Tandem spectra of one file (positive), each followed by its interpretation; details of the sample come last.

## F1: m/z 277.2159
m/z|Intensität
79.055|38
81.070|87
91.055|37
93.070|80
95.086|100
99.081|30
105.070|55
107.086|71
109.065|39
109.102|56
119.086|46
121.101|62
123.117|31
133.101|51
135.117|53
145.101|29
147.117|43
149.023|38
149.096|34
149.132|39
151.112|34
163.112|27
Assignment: Tentative: FA 18:4 (C18H28O2, [M+H]+). (fatty acid). Observed at 301 s.
Annotated peaks: m/z 79.055 C6H7+; m/z 81.070 C6H9+; m/z 91.055 C7H7+; m/z 93.070 C7H9+; m/z 95.086 C7H11+; m/z 99.081 C6H11O+; m/z 105.070 C8H9+; m/z 107.086 C8H11+; m/z 109.065 C7H9O+; m/z 109.102 C8H13+; m/z 119.086 C9H11+; m/z 121.101 C9H13+; m/z 123.117 C9H15+; m/z 133.101 C10H13+; m/z 135.117 C10H15+; m/z 145.101 C11H13+; m/z 147.117 C11H15+; m/z 149.096 C10H13O+; m/z 149.132 C11H17+; m/z 151.112 C10H15O+; m/z 163.112 C11H15O+

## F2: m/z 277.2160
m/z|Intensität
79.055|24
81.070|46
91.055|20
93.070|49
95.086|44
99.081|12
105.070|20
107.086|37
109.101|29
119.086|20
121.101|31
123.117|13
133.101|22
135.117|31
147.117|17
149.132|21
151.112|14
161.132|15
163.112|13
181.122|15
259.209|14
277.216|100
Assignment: Ion formula C18H29O2+; adduct and structure open. Observed at 296 s.
Annotated peaks: m/z 79.055 C6H7+; m/z 81.070 C6H9+; m/z 91.055 C7H7+; m/z 93.070 C7H9+; m/z 95.086 C7H11+; m/z 99.081 C6H11O+; m/z 105.070 C8H9+; m/z 107.086 C8H11+; m/z 109.101 C8H13+; m/z 119.086 C9H11+; m/z 121.101 C9H13+; m/z 123.117 C9H15+; m/z 133.101 C10H13+; m/z 135.117 C10H15+; m/z 147.117 C11H15+; m/z 149.132 C11H17+; m/z 151.112 C10H15O+; m/z 161.132 C12H17+; m/z 163.112 C11H15O+; m/z 181.122 C11H17O2+; m/z 277.216 C18H29O2+ (precursor)

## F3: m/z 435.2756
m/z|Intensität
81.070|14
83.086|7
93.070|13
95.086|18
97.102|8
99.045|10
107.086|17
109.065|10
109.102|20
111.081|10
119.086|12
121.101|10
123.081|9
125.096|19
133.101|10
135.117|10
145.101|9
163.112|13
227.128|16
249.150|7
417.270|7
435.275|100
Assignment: Ion formula C25H39O6+; adduct and structure open. Observed at 286 s.
Annotated peaks: m/z 81.070 C6H9+; m/z 83.086 C6H11+; m/z 93.070 C7H9+; m/z 95.086 C7H11+; m/z 97.102 C7H13+; m/z 99.045 C5H7O2+; m/z 107.086 C8H11+; m/z 109.065 C7H9O+; m/z 109.102 C8H13+; m/z 111.081 C7H11O+; m/z 119.086 C9H11+; m/z 121.101 C9H13+; m/z 125.096 C8H13O+; m/z 133.101 C10H13+; m/z 135.117 C10H15+; m/z 145.101 C11H13+; m/z 163.112 C11H15O+; m/z 227.128 C12H19O4+; m/z 435.275 C25H39O6+ (precursor)

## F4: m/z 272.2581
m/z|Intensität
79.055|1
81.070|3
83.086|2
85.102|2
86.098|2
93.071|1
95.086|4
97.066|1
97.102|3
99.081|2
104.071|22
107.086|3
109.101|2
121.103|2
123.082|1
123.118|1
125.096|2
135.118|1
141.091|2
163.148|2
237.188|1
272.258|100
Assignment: C16H34NO2+; most likely C16H33NO2 as [M+H]+. No structure assigned. Observed at 297 s.
Annotated peaks: m/z 81.070 C6H9+; m/z 83.086 C6H11+; m/z 85.102 C6H13+; m/z 95.086 C7H11+; m/z 97.102 C7H13+; m/z 99.081 C6H11O+; m/z 104.071 C4H10NO2+; m/z 107.086 C8H11+; m/z 109.101 C8H13+; m/z 125.096 C8H13O+; m/z 141.091 C8H13O2+; m/z 272.258 C16H34NO2+ (precursor)

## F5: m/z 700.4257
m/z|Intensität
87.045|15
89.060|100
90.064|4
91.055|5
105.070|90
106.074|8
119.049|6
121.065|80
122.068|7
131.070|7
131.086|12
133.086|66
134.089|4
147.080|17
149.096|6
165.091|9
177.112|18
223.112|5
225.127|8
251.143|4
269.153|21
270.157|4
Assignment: C36H62NO12+; most likely C36H58O12 as [M+NH4]+. No structure assigned. Observed at 292 s.
Annotated peaks: m/z 87.045 C4H7O2+; m/z 89.060 C4H9O2+; m/z 91.055 C7H7+; m/z 105.070 C8H9+; m/z 119.049 C8H7O+; m/z 121.065 C8H9O+; m/z 131.070 C6H11O3+; m/z 131.086 C10H11+; m/z 133.086 C6H13O3+; m/z 147.080 C10H11O+; m/z 149.096 C10H13O+; m/z 165.091 C10H13O2+; m/z 177.112 C8H17O4+; m/z 223.112 C16H15O+; m/z 225.127 C16H17O+; m/z 251.143 C18H19O+; m/z 269.153 C18H21O2+

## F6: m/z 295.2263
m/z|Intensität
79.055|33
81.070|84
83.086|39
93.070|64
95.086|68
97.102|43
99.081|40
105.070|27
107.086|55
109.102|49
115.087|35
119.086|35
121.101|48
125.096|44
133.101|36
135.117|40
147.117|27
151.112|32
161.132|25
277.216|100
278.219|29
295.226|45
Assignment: Ion formula C18H31O3+; adduct and structure open. Observed at 300 s.
Annotated peaks: m/z 79.055 C6H7+; m/z 81.070 C6H9+; m/z 83.086 C6H11+; m/z 93.070 C7H9+; m/z 95.086 C7H11+; m/z 97.102 C7H13+; m/z 99.081 C6H11O+; m/z 105.070 C8H9+; m/z 107.086 C8H11+; m/z 109.102 C8H13+; m/z 119.086 C9H11+; m/z 121.101 C9H13+; m/z 125.096 C8H13O+; m/z 133.101 C10H13+; m/z 135.117 C10H15+; m/z 147.117 C11H15+; m/z 151.112 C10H15O+; m/z 161.132 C12H17+; m/z 277.216 C18H29O2+; m/z 295.226 C18H31O3+ (precursor)

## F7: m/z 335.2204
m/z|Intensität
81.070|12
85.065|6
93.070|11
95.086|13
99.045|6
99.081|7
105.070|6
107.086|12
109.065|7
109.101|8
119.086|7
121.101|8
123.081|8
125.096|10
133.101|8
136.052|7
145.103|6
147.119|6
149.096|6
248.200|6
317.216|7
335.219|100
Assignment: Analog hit: FA 18:3;O2 | [M+H-H2O]+ | delta +42.0106 | +C2H2O. (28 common, 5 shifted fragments) Ion formula C20H31O4+. The scaffold is a hypothesis. Observed at 288 s.
Annotated peaks: m/z 81.070 C6H9+; m/z 85.065 C5H9O+; m/z 93.070 C7H9+; m/z 95.086 C7H11+; m/z 99.045 C5H7O2+; m/z 105.070 C8H9+; m/z 107.086 C8H11+; m/z 109.065 C7H9O+; m/z 109.101 C8H13+; m/z 119.086 C9H11+; m/z 121.101 C9H13+; m/z 125.096 C8H13O+; m/z 133.101 C10H13+; m/z 149.096 C10H13O+; m/z 335.219 C20H31O4+ (precursor)

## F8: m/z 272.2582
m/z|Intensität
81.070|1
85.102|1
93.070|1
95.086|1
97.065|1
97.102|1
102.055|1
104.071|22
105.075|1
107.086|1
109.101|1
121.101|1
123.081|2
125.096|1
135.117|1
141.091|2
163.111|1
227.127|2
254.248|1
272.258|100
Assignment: Ion formula C16H34NO2+; adduct and structure open. Observed at 285 s.
Ranked candidates for C16H33NO2 [M+H]+: 2-(Dodecyldimethylammonio)acetate, CCCCCCCCCCCC[N+](C)(C)CC(=O)[O-], p=0.22; none of these, p=0.78
Annotated peaks: m/z 81.070 C6H9+; m/z 85.102 C6H13+; m/z 95.086 C7H11+; m/z 97.065 C6H9O+; m/z 104.071 C4H10NO2+; m/z 109.101 C8H13+; m/z 141.091 C8H13O2+; m/z 254.248 C16H32NO+; m/z 272.258 C16H34NO2+ (precursor)

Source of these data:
Listed for the study as a whole: Homo sapiens, environmental samples
Acquired on: Orbitrap (Q-Exactive)
Preparation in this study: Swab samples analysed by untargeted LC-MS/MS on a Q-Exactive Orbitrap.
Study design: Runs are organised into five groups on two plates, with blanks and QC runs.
This injection: material: swab
